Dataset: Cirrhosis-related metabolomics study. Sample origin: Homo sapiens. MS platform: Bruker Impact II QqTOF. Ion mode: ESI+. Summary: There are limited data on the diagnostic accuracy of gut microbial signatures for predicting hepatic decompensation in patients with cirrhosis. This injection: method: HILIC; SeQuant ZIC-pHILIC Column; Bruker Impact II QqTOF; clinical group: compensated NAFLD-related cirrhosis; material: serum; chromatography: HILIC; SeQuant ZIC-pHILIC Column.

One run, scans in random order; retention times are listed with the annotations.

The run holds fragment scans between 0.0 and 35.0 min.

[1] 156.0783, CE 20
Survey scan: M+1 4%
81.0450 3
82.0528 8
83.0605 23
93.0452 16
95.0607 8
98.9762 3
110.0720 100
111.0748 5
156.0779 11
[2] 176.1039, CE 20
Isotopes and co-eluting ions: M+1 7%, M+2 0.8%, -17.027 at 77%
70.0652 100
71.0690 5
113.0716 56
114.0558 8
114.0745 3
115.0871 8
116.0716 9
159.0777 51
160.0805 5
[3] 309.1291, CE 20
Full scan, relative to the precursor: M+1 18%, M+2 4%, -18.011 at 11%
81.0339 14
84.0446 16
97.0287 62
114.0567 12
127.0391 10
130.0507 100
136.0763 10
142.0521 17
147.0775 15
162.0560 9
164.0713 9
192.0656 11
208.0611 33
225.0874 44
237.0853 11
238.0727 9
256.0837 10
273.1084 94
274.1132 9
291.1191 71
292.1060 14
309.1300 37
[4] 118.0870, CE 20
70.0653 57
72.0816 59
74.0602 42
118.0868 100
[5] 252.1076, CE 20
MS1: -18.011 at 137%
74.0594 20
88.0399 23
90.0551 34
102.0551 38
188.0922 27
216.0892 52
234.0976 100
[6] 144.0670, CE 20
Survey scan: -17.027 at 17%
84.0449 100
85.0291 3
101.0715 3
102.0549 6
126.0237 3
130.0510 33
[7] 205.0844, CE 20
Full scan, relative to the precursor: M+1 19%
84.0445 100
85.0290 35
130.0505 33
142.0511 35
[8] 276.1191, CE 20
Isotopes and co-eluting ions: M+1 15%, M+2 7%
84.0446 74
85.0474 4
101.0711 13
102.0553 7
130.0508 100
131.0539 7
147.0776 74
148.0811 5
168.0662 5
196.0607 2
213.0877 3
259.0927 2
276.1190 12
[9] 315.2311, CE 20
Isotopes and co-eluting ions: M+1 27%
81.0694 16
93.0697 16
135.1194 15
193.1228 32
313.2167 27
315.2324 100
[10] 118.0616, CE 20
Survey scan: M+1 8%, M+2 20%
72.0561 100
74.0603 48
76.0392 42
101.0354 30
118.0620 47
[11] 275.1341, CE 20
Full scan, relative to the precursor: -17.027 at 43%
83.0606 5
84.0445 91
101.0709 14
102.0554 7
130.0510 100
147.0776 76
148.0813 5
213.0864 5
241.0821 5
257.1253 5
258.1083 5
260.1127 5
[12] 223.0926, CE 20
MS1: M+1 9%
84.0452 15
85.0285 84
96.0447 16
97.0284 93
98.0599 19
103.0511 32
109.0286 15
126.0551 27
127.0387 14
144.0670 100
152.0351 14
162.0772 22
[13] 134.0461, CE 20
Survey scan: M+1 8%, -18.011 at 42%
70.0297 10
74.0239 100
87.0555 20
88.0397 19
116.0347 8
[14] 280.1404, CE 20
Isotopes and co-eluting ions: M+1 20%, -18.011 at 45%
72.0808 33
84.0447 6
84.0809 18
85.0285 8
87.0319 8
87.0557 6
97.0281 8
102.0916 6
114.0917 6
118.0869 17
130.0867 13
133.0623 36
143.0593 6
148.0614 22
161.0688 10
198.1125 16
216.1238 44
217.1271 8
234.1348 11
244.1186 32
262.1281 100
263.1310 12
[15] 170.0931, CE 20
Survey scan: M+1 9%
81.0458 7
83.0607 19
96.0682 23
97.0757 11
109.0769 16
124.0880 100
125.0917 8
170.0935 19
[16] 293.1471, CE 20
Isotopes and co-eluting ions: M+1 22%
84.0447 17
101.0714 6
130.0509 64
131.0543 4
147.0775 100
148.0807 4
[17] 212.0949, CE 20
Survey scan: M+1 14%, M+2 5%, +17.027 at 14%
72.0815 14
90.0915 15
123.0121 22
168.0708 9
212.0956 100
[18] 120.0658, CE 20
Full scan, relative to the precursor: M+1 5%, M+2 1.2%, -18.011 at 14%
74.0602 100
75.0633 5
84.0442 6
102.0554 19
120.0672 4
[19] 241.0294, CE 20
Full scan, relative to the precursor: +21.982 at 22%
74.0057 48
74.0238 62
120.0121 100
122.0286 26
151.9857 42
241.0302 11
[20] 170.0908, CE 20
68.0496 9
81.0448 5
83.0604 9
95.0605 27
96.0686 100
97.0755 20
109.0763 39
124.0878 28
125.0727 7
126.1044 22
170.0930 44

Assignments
1 (156.0783): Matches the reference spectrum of histidine. Formula C6H9N3O2, ion [M+H]+, structure NC(Cc1cnc[nH]1)C(=O)O. Observed at 730 s.
Fragment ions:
  83.0605: C4H7N2+ (loss of C2H3NO2)
  93.0452: C5H5N2+ (loss of CH5NO2)
  95.0607: C5H7N2+ (loss of CH3NO2)
  110.0720: C5H8N3+ histidine immonium
  156.0779: C6H10N3O2+ precursor
2 (176.1039): C6H13N3O3, seen as [M+H]+. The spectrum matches Citrulline, NC(=O)NCCCC(N)C(=O)O (MSI level 2). Observed at 628 s.
Fragment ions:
  70.0652: C4H8N+
  113.0716: C5H9N2O+ (loss of CH5NO2)
  114.0558: C5H8NO2+ (loss of CH6N2O)
  115.0871: C5H11N2O+ (loss of CH3NO2)
  116.0716: C5H10NO2+ (loss of CH4N2O)
  159.0777: C6H11N2O3+ (loss of NH3)
3 (309.1291): Ion C11H21N2O8+, likely [M+H]+ of C11H20N2O8; structure open. Observed at 647 s.
Fragment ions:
  81.0339: C5H5O+
  84.0446: C4H6NO+
  97.0287: C5H5O2+
  114.0567: C5H8NO2+
  127.0391: C6H7O3+
  130.0507: C5H8NO3+
  136.0763: C8H10NO+
  142.0521: C6H8NO3+
  147.0775: C5H11N2O3+
  162.0560: C9H8NO2+
  164.0713: C9H10NO2+
  192.0656: C10H10NO3+
  208.0611: C10H10NO4+
  225.0874: C10H13N2O4+ (loss of CH8O4)
  238.0727: C11H12NO5+ (loss of H9NO3)
  256.0837: C11H14NO6+ (loss of 2 H2O + NH3)
  273.1084: C11H17N2O6+ (loss of 2 H2O)
  291.1191: C11H19N2O7+ (loss of H2O)
  292.1060: C11H18NO8+ (loss of NH3)
  309.1300: C11H21N2O8+ precursor
Structure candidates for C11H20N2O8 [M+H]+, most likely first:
  NC(=O)CCC(NCC(=O)C(O)C(O)C(O)CO)C(=O)O, p=45%
  NC(=O)CCC(NC(C=O)C(O)C(O)C(O)CO)C(=O)O (in silico), p=3%
  other, p=52%
4 (118.0870): The ion is C5H12NO2+. Observed at 639 s.
Fragment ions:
  70.0653: C4H8N+ (loss of CH4O2)
  72.0816: C4H10N+ (loss of CH2O2)
  74.0602: C3H8NO+ (loss of C2H4O)
  118.0868: C5H12NO2+ precursor
5 (252.1076): Ion C9H18NO7+, likely [M+H]+ of C9H17NO7; structure open. Observed at 642 s.
Fragment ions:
  74.0594: C3H8NO+
  88.0399: C3H6NO2+
  90.0551: C3H8NO2+
  102.0551: C4H8NO2+
  188.0922: C8H14NO4+ (loss of CH2O2 + H2O)
  216.0892: C9H14NO5+ (loss of 2 H2O)
  234.0976: C9H16NO6+ (loss of H2O)
Structure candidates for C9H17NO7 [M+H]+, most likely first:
  N-(1-Deoxy-1-fructosyl)alanine, CC(NCC1(O)OC(CO)C(O)C1O)C(=O)O, p=21%
  N-(1-deoxy-fructopyranos-1-yl)-alanine betaine, CC(NCC1(O)OCC(O)C(O)C1O)C(=O)O, p=16%
  CC(NC(C=O)C(O)C(O)C(O)CO)C(=O)O, p=14%
  CC(NCC(=O)C(O)C(O)C(O)CO)C(=O)O, p=4%
  other, p=45%
6 (144.0670): The ion is C6H10NO3+. Observed at 642 s.
Fragment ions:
  84.0449: C4H6NO+ (loss of C2H4O2)
  102.0549: C4H8NO2+ (loss of C2H2O)
  130.0510: C5H8NO3+ (loss of CH2)
Structure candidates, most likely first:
  Methyl L-pyroglutamate, COC(=O)C1CCC(O)=N1 as [M+H]+, p=10%
  Glutamic acid gamma methyl ester, COC(=O)CCC(N)C(=O)O as [M+H-H2O]+, p=6%
  other, p=84%
7 (205.0844): Ion C7H13N2O5+, likely [M+H]+ of C7H12N2O5; structure open. Estimated probability 1.00. Observed at 643 s.
Fragment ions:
  84.0445: C4H6NO+
  85.0290: C4H5O2+
  130.0505: C5H8NO3+ (loss of C2H5NO2)
  142.0511: C6H8NO3+ (loss of CH5NO2)
8 (276.1191): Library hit: gamma-Glutamylglutamine; C10H17N3O6; [M+H]+; NC(=O)CCC(NC(=O)CCC(N)C(=O)O)C(=O)O. The isomer Glu-Gln (NC(=O)CCC(NC(=O)C(N)CCC(=O)O)C(=O)O) fits about as well. Observed at 639 s.
Fragment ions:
  84.0446: C4H6NO+
  101.0711: C4H9N2O+
  102.0553: C4H8NO2+
  130.0508: C5H8NO3+
  147.0776: C5H11N2O3+
  168.0662: C8H10NO3+
  196.0607: C9H10NO4+ (loss of CH8N2O2)
  213.0877: C9H13N2O4+ (loss of CH5NO2)
  259.0927: C10H15N2O6+ (loss of NH3)
  276.1190: C10H18N3O6+ precursor
9 (315.2311): Ion C21H31O2+, likely [M+H]+ of C21H30O2; structure open. Observed at 767 s.
Fragment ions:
  81.0694: C6H9+
  93.0697: C7H9+
  193.1228: C12H17O2+
  315.2324: C21H31O2+ precursor
Structure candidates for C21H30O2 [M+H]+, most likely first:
  delta9-Tetrahydrocannabinol, CCCCCc1cc(O)c2c(c1)OC(C)(C)C1CCC(C)=CC21, p=30%
  Cannabidiol, C=C(C)C1CCC(C)=CC1c1c(O)cc(CCCCC)cc1O, p=18%
  Abnormal cannabidiol, C=C(C)C1CCC(C)=CC1c1c(O)cc(O)cc1CCCCC, p=5%
  CCCCCc1cc(O)c2c(c1)OC1(C)CC=C(C(C)C)C2C1, p=5%
  other, p=42%
10 (118.0616): Ion C3H8N3O2+, likely [M+H]+ of C3H7N3O2; structure open. Observed at 614 s.
Fragment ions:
  76.0392: C2H6NO2+ (loss of CH2N2)
  101.0354: C3H5N2O2+ (loss of NH3)
  118.0620: C3H8N3O2+ precursor
11 (275.1341): Ion C10H19N4O5+, likely [M+H]+ of C10H18N4O5; structure open. Estimated probability 0.96. Observed at 646 s.
Fragment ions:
  83.0606: C4H7N2+
  84.0445: C4H6NO+
  101.0709: C4H9N2O+
  102.0554: C4H8NO2+
  130.0510: C5H8NO3+
  147.0776: C5H11N2O3+
  213.0864: C9H13N2O4+ (loss of CH6N2O)
  257.1253: C10H17N4O4+ (loss of H2O)
  258.1083: C10H16N3O5+ (loss of NH3)
12 (223.0926): Ion C7H15N2O6+, likely [M+H]+ of C7H14N2O6; structure open. Class: Organooxygen compounds. Observed at 637 s.
Fragment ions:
  84.0452: C4H6NO+
  85.0285: C4H5O2+
  96.0447: C5H6NO+
  97.0284: C5H5O2+
  98.0599: C5H8NO+
  103.0511: C3H7N2O2+
  109.0286: C6H5O2+
  126.0551: C6H8NO2+ (loss of CH7NO4)
  127.0387: C6H7O3+ (loss of CH8N2O3)
  144.0670: C6H10NO3+ (loss of CH5NO3)
  152.0351: C7H6NO3+ (loss of H9NO3)
  162.0772: C6H12NO4+ (loss of CH3NO2)
Structure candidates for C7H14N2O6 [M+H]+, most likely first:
  NC(=O)NC1OC(CO)C(O)C(O)C1O, p=38%
  other, p=62%
13 (134.0461): Aspartic acid, NC(CC(=O)O)C(=O)O; C4H7NO4, [M+H]+. No standard was run. Observed at 642 s.
Fragment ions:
  70.0297: C3H4NO+ (loss of CH2O2 + H2O)
  74.0239: C2H4NO2+ (loss of C2H4O2)
  88.0397: C3H6NO2+ (loss of CH2O2)
  116.0347: C4H6NO3+ (loss of H2O)
Structure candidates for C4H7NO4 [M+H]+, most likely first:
  Aspartic acid, NC(CC(=O)O)C(=O)O, p=94%
  other, p=6%
14 (280.1404): Ion C11H22NO7+, likely [M+H]+ of C11H21NO7; structure open. Class: Carboxylic acids and derivatives. Estimated probability 0.99. Observed at 635 s.
Fragment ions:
  72.0808: C4H10N+
  84.0447: C4H6NO+
  84.0809: C5H10N+
  85.0285: C4H5O2+
  97.0281: C5H5O2+
  102.0916: C5H12NO+
  114.0917: C6H12NO+
  118.0869: C5H12NO2+
  130.0867: C6H12NO2+
  148.0614: C5H10NO4+
  198.1125: C10H16NO3+ (loss of CH6O4)
  216.1238: C10H18NO4+ (loss of CH2O2 + H2O)
  234.1348: C10H20NO5+ (loss of CH2O2)
  244.1186: C11H18NO5+ (loss of 2 H2O)
  262.1281: C11H20NO6+ (loss of H2O)
Structure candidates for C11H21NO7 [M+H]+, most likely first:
  N-(1-Deoxy-1-fructosyl)valine, CC(C)C(NCC1(O)OC(CO)C(O)C1O)C(=O)O, p=15%
  N-(1-deoxy-fructopyranos-1-yl)-valine betaine, CC(C)C(NCC1(O)OCC(O)C(O)C1O)C(=O)O, p=14%
  other, p=71%
15 (170.0931): Putatively 1-Methyl-L-histidine (C7H11N3O2, [M+H]+): n1cn(C)cc1CC(N)C(=O)O Alternative with the same formula: alpha-Methylhistidine (CC(N)(Cc1c[nH]cn1)C(=O)O). Observed at 634 s.
Fragment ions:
  81.0458: C4H5N2+ (loss of C3H7NO2)
  83.0607: C4H7N2+ (loss of C3H5NO2)
  97.0757: C5H9N2+ (loss of C2H3NO2)
  109.0769: C6H9N2+ (loss of CH3NO2)
  124.0880: C6H10N3+ (loss of CH2O2)
  170.0935: C7H12N3O2+ precursor
16 (293.1471): The ion is C10H21N4O6+. Observed at 612 s.
Fragment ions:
  84.0447: C4H6NO+
  101.0714: C4H9N2O+
  130.0509: C5H8NO3+
  147.0775: C5H11N2O3+
17 (212.0949): The ion is C7H18NO4S+. Class: Organic sulfonic acids and derivatives. Estimated probability 1.00. Observed at 615 s.
Fragment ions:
  72.0815: C4H10N+
  90.0915: C4H12NO+
  123.0121: C3H7O3S+ (loss of C4H11NO)
  168.0708: C5H14NO3S+ (loss of C2H4O)
  212.0956: C7H18NO4S+ precursor
Structure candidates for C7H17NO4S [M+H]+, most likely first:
  C[N+](C)(CCO)CCCS(=O)(=O)[O-], p=30%
  other, p=70%
18 (120.0658): The ion is C4H10NO3+. May be an in-source fragment. Estimated probability 1.00. Observed at 602 s.
Fragment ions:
  74.0602: C3H8NO+ (loss of CH2O2)
  84.0442: C4H6NO+ (loss of 2 H2O)
  102.0554: C4H8NO2+ (loss of H2O)
  120.0672: C4H10NO3+ precursor
19 (241.0294): C6H12N2O4S2, seen as [M+H]+. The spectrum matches Cystine, C(SSCC(N)C(=O)O)C(N)C(=O)O (MSI level 2). Observed at 718 s.
Fragment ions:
  74.0057: C2H4NS+
  74.0238: C2H4NO2+
  120.0121: C3H6NO2S+
  122.0286: C3H8NO2S+
  151.9857: C3H6NO2S2+ (loss of C3H7NO2)
  241.0302: C6H13N2O4S2+ precursor
20 (170.0908): Ion C7H12N3O2+, likely [M+H]+ of C7H11N3O2; structure open. Observed at 750 s.
Fragment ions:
  68.0496: C4H6N+
  81.0448: C4H5N2+ (loss of C3H7NO2)
  83.0604: C4H7N2+ (loss of C3H5NO2)
  95.0605: C5H7N2+ (loss of C2H5NO2)
  97.0755: C5H9N2+ (loss of C2H3NO2)
  109.0763: C6H9N2+ (loss of CH3NO2)
  124.0878: C6H10N3+ (loss of CH2O2)
  125.0727: C6H9N2O+ (loss of CH3NO)
  126.1044: C6H12N3+ (loss of CO2)
  170.0930: C7H12N3O2+ precursor
Structure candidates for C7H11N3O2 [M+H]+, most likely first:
  1-Methyl-L-histidine, Cn1cnc(CC(N)C(=O)O)c1, p=30%
  3-methylhistidine, Cn1cncc1CC(N)C(=O)O, p=12%
  other, p=58%
